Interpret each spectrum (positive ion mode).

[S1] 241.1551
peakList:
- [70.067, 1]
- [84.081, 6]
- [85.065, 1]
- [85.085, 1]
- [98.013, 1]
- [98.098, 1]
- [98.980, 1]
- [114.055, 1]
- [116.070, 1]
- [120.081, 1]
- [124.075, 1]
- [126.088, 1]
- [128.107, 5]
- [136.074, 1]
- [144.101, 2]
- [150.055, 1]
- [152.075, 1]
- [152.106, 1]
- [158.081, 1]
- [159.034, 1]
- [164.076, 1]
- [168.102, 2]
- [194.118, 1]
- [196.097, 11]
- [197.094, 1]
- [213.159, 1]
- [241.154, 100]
Ion formula C12H21N2O3+; adduct and structure open. Estimated probability 0.95. RT 25 s.
Peak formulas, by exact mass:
  m/z 84.081 C5H10N+
  m/z 85.065 C5H9O+
  m/z 114.055 C5H8NO2+
  m/z 116.070 C5H10NO2+
  m/z 120.081 C8H10N+
  m/z 124.075 C7H10NO+
  m/z 128.107 C7H14NO+
  m/z 144.101 C7H14NO2+
  m/z 158.081 C7H12NO3+
  m/z 168.102 C9H14NO2+
  m/z 194.118 C11H16NO2+
  m/z 196.097 C10H14NO3+
  m/z 241.154 precursor

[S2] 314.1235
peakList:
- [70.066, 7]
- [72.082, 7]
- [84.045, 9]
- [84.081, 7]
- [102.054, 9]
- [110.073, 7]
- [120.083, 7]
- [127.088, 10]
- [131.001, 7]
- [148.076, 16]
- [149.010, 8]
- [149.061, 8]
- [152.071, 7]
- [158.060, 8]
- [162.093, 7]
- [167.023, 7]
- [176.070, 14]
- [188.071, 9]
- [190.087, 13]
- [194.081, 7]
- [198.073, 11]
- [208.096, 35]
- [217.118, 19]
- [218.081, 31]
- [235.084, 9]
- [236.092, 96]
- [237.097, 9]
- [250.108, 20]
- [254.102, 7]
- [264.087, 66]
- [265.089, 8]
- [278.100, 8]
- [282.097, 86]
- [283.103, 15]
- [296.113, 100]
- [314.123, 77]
Likely formula C14H19NO7 ([M+H]+, ion C14H20NO7+). Estimated probability 0.89. RT 29 s.
Peak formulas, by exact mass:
  m/z 70.066 C4H8N+
  m/z 72.082 C4H10N+
  m/z 84.045 C4H6NO+
  m/z 84.081 C5H10N+
  m/z 102.054 C4H8NO2+
  m/z 148.076 C9H10NO+
  m/z 152.071 C8H10NO2+
  m/z 158.060 C10H8NO+
  m/z 188.071 C11H10NO2+
  m/z 190.087 C11H12NO2+
  m/z 194.081 C10H12NO3+
  m/z 218.081 C12H12NO3+
  m/z 236.092 C12H14NO4+
  m/z 250.108 C13H16NO4+
  m/z 264.087 C13H14NO5+
  m/z 282.097 C13H16NO6+
  m/z 296.113 C14H18NO6+
  m/z 314.123 precursor

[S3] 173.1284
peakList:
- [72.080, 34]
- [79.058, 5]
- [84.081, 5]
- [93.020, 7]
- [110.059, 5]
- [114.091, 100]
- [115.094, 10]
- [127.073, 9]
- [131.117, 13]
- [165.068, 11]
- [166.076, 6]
Likely formula C8H16N2O2 ([M+H]+, ion C8H17N2O2+). Estimated probability 0.96. RT 28 s.
Peak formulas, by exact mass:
  m/z 72.080 C4H10N+
  m/z 84.081 C5H10N+
  m/z 114.091 C6H12NO+
  m/z 131.117 C6H15N2O+
Possible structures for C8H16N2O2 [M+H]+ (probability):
  N-(4-acetamidobutyl)acetamide, CC(=O)NCCCCNC(C)=O, p=26%
  not listed, p=74%

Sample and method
Source given for the study: food metagenome
Instrument: maXis
Extract: ethanol
Method: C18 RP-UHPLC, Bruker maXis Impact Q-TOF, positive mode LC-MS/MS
Material: food and beverage
Dataset: Global Foodomics dataset 3500
Tags: food
